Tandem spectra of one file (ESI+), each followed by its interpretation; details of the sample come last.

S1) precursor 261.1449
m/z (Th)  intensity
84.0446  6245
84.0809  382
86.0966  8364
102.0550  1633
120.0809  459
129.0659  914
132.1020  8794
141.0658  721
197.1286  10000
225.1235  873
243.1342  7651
Ion formula C11H21N2O5+; adduct and structure open. Likely class: Carboxylic acids and derivatives. Estimated probability 1.00. Eluted at 123 s.

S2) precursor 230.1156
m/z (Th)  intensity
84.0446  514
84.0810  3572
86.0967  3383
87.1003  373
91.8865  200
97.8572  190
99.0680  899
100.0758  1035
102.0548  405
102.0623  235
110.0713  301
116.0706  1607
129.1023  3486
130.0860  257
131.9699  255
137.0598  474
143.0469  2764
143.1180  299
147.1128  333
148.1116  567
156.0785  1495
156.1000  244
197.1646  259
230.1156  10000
Ion formula C12H17NNaO2+; adduct and structure open. This ion alone may not settle the call. Estimated probability 0.98. Eluted at 124 s.

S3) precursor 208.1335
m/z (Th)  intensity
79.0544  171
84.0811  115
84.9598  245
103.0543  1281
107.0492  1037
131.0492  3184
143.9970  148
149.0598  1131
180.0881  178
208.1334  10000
Ion formula C12H18NO2+; adduct and structure open. Estimated probability 1.00. Eluted at 124 s.

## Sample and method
Species named by the depositors: Coral
Instrument: Q Exactive
Data set: Coral Organelles
